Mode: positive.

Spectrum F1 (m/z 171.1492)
strong (>30%): 72.0450 [C3H6NO+ loss of C6H13N] 89.0714 [C3H9N2O+ loss of C6H10] 171.1492 [C9H19N2O+ precursor]
medium (5-30%): 55.0550 [C4H7+] 83.0860 [C6H11+ loss of C3H8N2O] 89.9402 100.1124 [C6H14N+ loss of C3H5NO] 107.9508 125.9613 130.9667 148.9769
weak (<5%): 97.0288 142.1462
Composition C9H19N2O+; not identified further. May be an in-source fragment. Elutes at 2.3 min.

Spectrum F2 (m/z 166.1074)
strong (>30%): 118.0865 [C5H12NO2+ loss of CH4O2] 166.1076 [C6H16NO4+ precursor]
medium (5-30%): 56.0502 [C3H6N+] 58.0658 [C3H8N+] 74.0608 [C3H8NO+ loss of C3H8O3] 114.9712 120.0809 137.9868 139.9821 142.9668 148.0393
weak (<5%): 122.0812 [C4H12NO3+ loss of C2H4O] 132.9616 138.0551 142.9785
Composition C6H16NO4+; not identified further. Elutes at 3.0 min.
Structure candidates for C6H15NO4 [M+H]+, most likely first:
- 0.45 2-hydroxy-N,N-bis(2-hydroxyethyl)ethanamine oxide, [O-][N+](CCO)(CCO)CCO
- 0.55 not listed

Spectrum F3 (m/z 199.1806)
strong (>30%): 74.0970 [C4H12N+]
medium (5-30%): 72.0451 [C3H6NO+] 83.0859 [C6H11+] 100.0761 [C5H10NO+ loss of C6H13N] 128.9506 146.9612 199.1807 [C11H23N2O+ precursor]
weak (<5%): 55.0548 55.9350 125.9055 141.1395
Likely formula C11H22N2O ([M+H]+, ion C11H23N2O+). Likely class: Organic carbonic acids and derivatives. Elutes at 3.1 min.
Structure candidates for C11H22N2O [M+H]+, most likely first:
- 0.20 3-cyclohexyl-1,1-diethylurea, CCN(CC)C(=O)NC1CCCCC1
- 0.80 not listed

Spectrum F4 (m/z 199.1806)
strong (>30%): 74.0970 [C4H12N+]
medium (5-30%): 72.0449 [C3H6NO+] 83.0861 [C6H11+] 100.0761 [C5H10NO+ loss of C6H13N] 199.1808 [C11H23N2O+ precursor]
weak (<5%): 117.1028
Likely formula C11H22N2O ([M+H]+, ion C11H23N2O+). Likely class: Organic carbonic acids and derivatives. Elutes at 3.3 min.
Structure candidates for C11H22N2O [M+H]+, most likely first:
- 0.20 3-cyclohexyl-1,1-diethylurea, CCN(CC)C(=O)NC1CCCCC1
- 0.80 not listed

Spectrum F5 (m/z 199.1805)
strong (>30%): 74.0971 [C4H12N+] 100.0762 [C5H10NO+ loss of C6H13N]
medium (5-30%): 72.0452 [C3H6NO+] 83.0861 [C6H11+] 199.1808 [C11H23N2O+ precursor]
weak (<5%): 55.0547 117.1026 128.9514 158.9611
Likely formula C11H22N2O ([M+H]+, ion C11H23N2O+). Likely class: Organic carbonic acids and derivatives. Elutes at 3.6 min.
Structure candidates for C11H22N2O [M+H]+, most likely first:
- 0.20 3-cyclohexyl-1,1-diethylurea, CCN(CC)C(=O)NC1CCCCC1
- 0.80 not listed

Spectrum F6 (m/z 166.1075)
strong (>30%): 118.0865 [C5H12NO2+ loss of CH4O2] 166.1074 [C6H16NO4+ precursor]
medium (5-30%): 56.0502 [C3H6N+] 74.0606 [C3H8NO+ loss of C3H8O3] 114.9711 120.0812 137.9869 142.9673
weak (<5%): 58.0658 [C3H8N+] 67.0546 78.9499 82.9423 104.0714 122.0811 [C4H12NO3+ loss of C2H4O] 138.0550 142.9781 148.0398
Composition C6H16NO4+; not identified further. Elutes at 3.1 min.
Structure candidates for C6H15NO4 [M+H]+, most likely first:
- 0.45 2-hydroxy-N,N-bis(2-hydroxyethyl)ethanamine oxide, [O-][N+](CCO)(CCO)CCO
- 0.55 not listed

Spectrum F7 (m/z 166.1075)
strong (>30%): 118.0865 [C5H12NO2+ loss of CH4O2] 166.1075 [C6H16NO4+ precursor]
medium (5-30%): 56.0501 [C3H6N+] 74.0608 [C3H8NO+ loss of C3H8O3] 114.9709 120.0811 122.0813 [C4H12NO3+ loss of C2H4O] 137.9870 142.9673
weak (<5%): 52.0660 58.0658 [C3H8N+] 67.0549 78.9504 111.0855 130.0867 138.0546 139.9824 142.9790 148.0394
Composition C6H16NO4+; not identified further. Elutes at 2.5 min.
Structure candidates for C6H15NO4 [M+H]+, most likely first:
- 0.45 2-hydroxy-N,N-bis(2-hydroxyethyl)ethanamine oxide, [O-][N+](CCO)(CCO)CCO
- 0.55 not listed

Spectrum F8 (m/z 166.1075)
strong (>30%): 118.0865 [C5H12NO2+ loss of CH4O2] 166.1076 [C6H16NO4+ precursor]
medium (5-30%): 56.0500 [C3H6N+] 58.0658 [C3H8N+] 74.0608 [C3H8NO+ loss of C3H8O3] 114.9709 120.0808 122.0810 [C4H12NO3+ loss of C2H4O] 137.9872 142.9668
weak (<5%): 60.0450 67.0549 106.0647 110.0608 116.9661 138.0551 139.9819 142.9787 148.0396 152.9745 156.9585
Composition C6H16NO4+; not identified further. Elutes at 2.7 min.
Structure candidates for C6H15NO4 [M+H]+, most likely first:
- 0.45 2-hydroxy-N,N-bis(2-hydroxyethyl)ethanamine oxide, [O-][N+](CCO)(CCO)CCO
- 0.55 not listed

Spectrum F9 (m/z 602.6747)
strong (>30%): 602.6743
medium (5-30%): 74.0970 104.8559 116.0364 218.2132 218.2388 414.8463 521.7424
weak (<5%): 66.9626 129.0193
Unassigned. Elutes at 3.7 min.

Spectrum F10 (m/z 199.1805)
strong (>30%): 74.0970 [C4H12N+]
medium (5-30%): 72.0451 [C3H6NO+] 83.0860 [C6H11+] 100.0761 [C5H10NO+ loss of C6H13N] 199.1805 [C11H23N2O+ precursor]
weak (<5%): 117.1025 128.9508 146.9612
Likely formula C11H22N2O ([M+H]+, ion C11H23N2O+). Likely class: Organic carbonic acids and derivatives. Elutes at 3.2 min.
Structure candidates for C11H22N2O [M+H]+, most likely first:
- 0.20 3-cyclohexyl-1,1-diethylurea, CCN(CC)C(=O)NC1CCCCC1
- 0.80 not listed

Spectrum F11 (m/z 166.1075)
strong (>30%): 118.0865 [C5H12NO2+ loss of CH4O2] 166.1075 [C6H16NO4+ precursor]
medium (5-30%): 56.0501 [C3H6N+] 74.0606 [C3H8NO+ loss of C3H8O3] 114.9707 120.0809 122.0814 [C4H12NO3+ loss of C2H4O] 137.9870 142.9665
weak (<5%): 58.0658 [C3H8N+] 60.0450 67.0551 116.9657 130.0857 138.0548 139.9818 142.9785 148.0394 148.0969
Composition C6H16NO4+; not identified further. Elutes at 2.4 min.
Structure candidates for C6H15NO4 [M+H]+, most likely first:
- 0.45 2-hydroxy-N,N-bis(2-hydroxyethyl)ethanamine oxide, [O-][N+](CCO)(CCO)CCO
- 0.55 not listed

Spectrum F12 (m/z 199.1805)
strong (>30%): 74.0970 [C4H12N+] 100.0760 [C5H10NO+ loss of C6H13N]
medium (5-30%): 72.0449 [C3H6NO+] 83.0859 [C6H11+] 128.9509 146.9612 199.1808 [C11H23N2O+ precursor]
weak (<5%): 55.9350 69.0705 117.1031 135.9452 139.0385 153.9555 158.9601 194.9434
Likely formula C11H22N2O ([M+H]+, ion C11H23N2O+). Likely class: Organic carbonic acids and derivatives. Elutes at 3.0 min.
Structure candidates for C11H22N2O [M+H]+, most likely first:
- 0.20 3-cyclohexyl-1,1-diethylurea, CCN(CC)C(=O)NC1CCCCC1
- 0.80 not listed

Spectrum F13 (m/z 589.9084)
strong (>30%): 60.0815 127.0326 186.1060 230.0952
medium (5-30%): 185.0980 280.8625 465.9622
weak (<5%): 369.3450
Unknown. Elutes at 3.4 min.

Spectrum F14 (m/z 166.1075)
strong (>30%): 118.0866 [C5H12NO2+ loss of CH4O2] 166.1075 [C6H16NO4+ precursor]
medium (5-30%): 56.0502 [C3H6N+] 58.0658 [C3H8N+] 74.0607 [C3H8NO+ loss of C3H8O3] 114.9711 120.0811 137.9874 138.0550 142.9669
weak (<5%): 59.0013 60.0450 67.0549 83.9303 110.0597 116.9661 122.0814 [C4H12NO3+ loss of C2H4O] 129.0623 139.9822 142.9777 152.9741 155.9765
Composition C6H16NO4+; not identified further. Elutes at 2.6 min.
Structure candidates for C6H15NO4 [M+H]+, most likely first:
- 0.45 2-hydroxy-N,N-bis(2-hydroxyethyl)ethanamine oxide, [O-][N+](CCO)(CCO)CCO
- 0.55 not listed

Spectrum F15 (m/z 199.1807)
strong (>30%): 74.0970 [C4H12N+] 100.0761 [C5H10NO+ loss of C6H13N]
medium (5-30%): 72.0449 [C3H6NO+] 83.0861 [C6H11+] 199.1807 [C11H23N2O+ precursor]
weak (<5%): 55.0549 55.9352 88.9688 125.0021 128.9509 135.9454 146.9613 153.9564 158.9617 194.9434
Likely formula C11H22N2O ([M+H]+, ion C11H23N2O+). Likely class: Organic carbonic acids and derivatives. Elutes at 2.5 min.
Structure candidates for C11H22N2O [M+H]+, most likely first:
- 0.45 3-cyclohexyl-1,1-diethylurea, CCN(CC)C(=O)NC1CCCCC1
- 0.55 not listed

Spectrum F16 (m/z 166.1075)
strong (>30%): 118.0865 [C5H12NO2+ loss of CH4O2] 166.1075 [C6H16NO4+ precursor]
medium (5-30%): 56.0501 [C3H6N+] 58.0657 [C3H8N+] 74.0605 [C3H8NO+ loss of C3H8O3] 114.9711 120.0809 122.0814 [C4H12NO3+ loss of C2H4O] 137.9870 142.9668
weak (<5%): 60.0451 67.0547 78.9502 116.9661 138.0550 139.9820 142.9776 148.0394
Composition C6H16NO4+; not identified further. Elutes at 2.9 min.
Structure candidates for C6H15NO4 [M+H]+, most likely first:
- 0.45 2-hydroxy-N,N-bis(2-hydroxyethyl)ethanamine oxide, [O-][N+](CCO)(CCO)CCO
- 0.55 not listed

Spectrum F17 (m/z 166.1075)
strong (>30%): 118.0865 [C5H12NO2+ loss of CH4O2] 166.1075 [C6H16NO4+ precursor]
medium (5-30%): 56.0501 [C3H6N+] 58.0657 [C3H8N+] 74.0607 [C3H8NO+ loss of C3H8O3] 114.9710 120.0810 137.9867 142.9668
weak (<5%): 60.0450 78.9503 80.9458 116.9663 122.0814 [C4H12NO3+ loss of C2H4O] 138.0555 139.9820 142.9785 148.0393 148.0973
Composition C6H16NO4+; not identified further. Elutes at 2.8 min.
Structure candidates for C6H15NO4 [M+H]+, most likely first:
- 0.45 2-hydroxy-N,N-bis(2-hydroxyethyl)ethanamine oxide, [O-][N+](CCO)(CCO)CCO
- 0.55 not listed

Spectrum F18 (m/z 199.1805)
strong (>30%): 74.0970 [C4H12N+] 100.0761 [C5H10NO+ loss of C6H13N]
medium (5-30%): 72.0450 [C3H6NO+] 83.0861 [C6H11+] 199.1808 [C11H23N2O+ precursor]
weak (<5%): 55.0549 107.0858 117.1025 128.9507 153.9559
Likely formula C11H22N2O ([M+H]+, ion C11H23N2O+). Likely class: Organic carbonic acids and derivatives. Elutes at 3.5 min.
Structure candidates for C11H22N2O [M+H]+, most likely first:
- 0.20 3-cyclohexyl-1,1-diethylurea, CCN(CC)C(=O)NC1CCCCC1
- 0.80 not listed

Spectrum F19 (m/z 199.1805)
strong (>30%): 74.0970 [C4H12N+]
medium (5-30%): 72.0449 [C3H6NO+] 83.0861 [C6H11+] 100.0761 [C5H10NO+ loss of C6H13N] 199.1808 [C11H23N2O+ precursor]
weak (<5%): 55.0551 55.9352 117.1028 128.9506 135.9457 146.9610 153.9554 176.9729 188.9887 193.9479 194.9425
Likely formula C11H22N2O ([M+H]+, ion C11H23N2O+). Likely class: Organic carbonic acids and derivatives. Elutes at 2.3 min.
Structure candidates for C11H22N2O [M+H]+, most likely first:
- 0.20 3-cyclohexyl-1,1-diethylurea, CCN(CC)C(=O)NC1CCCCC1
- 0.80 not listed

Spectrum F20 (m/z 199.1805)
strong (>30%): 74.0970 [C4H12N+]
medium (5-30%): 72.0451 [C3H6NO+] 83.0859 [C6H11+] 100.0760 [C5H10NO+ loss of C6H13N] 199.1805 [C11H23N2O+ precursor]
weak (<5%): 55.0550 128.9505
Likely formula C11H22N2O ([M+H]+, ion C11H23N2O+). Likely class: Organic carbonic acids and derivatives. Elutes at 3.4 min.
Structure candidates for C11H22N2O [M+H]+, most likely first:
- 0.20 3-cyclohexyl-1,1-diethylurea, CCN(CC)C(=O)NC1CCCCC1
- 0.80 not listed

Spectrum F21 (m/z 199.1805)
strong (>30%): 74.0970 [C4H12N+]
medium (5-30%): 72.0448 [C3H6NO+] 83.0859 [C6H11+] 100.0761 [C5H10NO+ loss of C6H13N] 199.1806 [C11H23N2O+ precursor]
weak (<5%): 69.0705 117.1023 128.9509
Likely formula C11H22N2O ([M+H]+, ion C11H23N2O+). Likely class: Organic carbonic acids and derivatives. Elutes at 3.7 min.
Structure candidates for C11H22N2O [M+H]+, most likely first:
- 0.20 3-cyclohexyl-1,1-diethylurea, CCN(CC)C(=O)NC1CCCCC1
- 0.80 not listed

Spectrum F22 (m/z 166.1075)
strong (>30%): 118.0865 [C5H12NO2+ loss of CH4O2] 166.1075 [C6H16NO4+ precursor]
medium (5-30%): 56.0503 [C3H6N+] 58.0658 [C3H8N+] 74.0607 [C3H8NO+ loss of C3H8O3] 114.9710 120.0812 137.9868 142.9667
weak (<5%): 67.0546 78.9502 84.9601 96.9613 115.9638 116.9659 122.0816 [C4H12NO3+ loss of C2H4O] 138.0548 139.9824 142.9783 148.0397
Composition C6H16NO4+; not identified further. Elutes at 2.8 min.
Structure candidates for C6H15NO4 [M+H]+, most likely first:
- 0.45 2-hydroxy-N,N-bis(2-hydroxyethyl)ethanamine oxide, [O-][N+](CCO)(CCO)CCO
- 0.55 not listed

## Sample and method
Source given for the study: environmental samples
Instrument: Q Exactive HF
Preparation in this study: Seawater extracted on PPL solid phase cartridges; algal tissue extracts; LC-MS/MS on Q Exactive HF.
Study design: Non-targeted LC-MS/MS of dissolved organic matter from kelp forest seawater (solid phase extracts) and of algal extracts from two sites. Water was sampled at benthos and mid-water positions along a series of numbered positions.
Setting: kelp forest site 1
Material: algal tissue extract
Project: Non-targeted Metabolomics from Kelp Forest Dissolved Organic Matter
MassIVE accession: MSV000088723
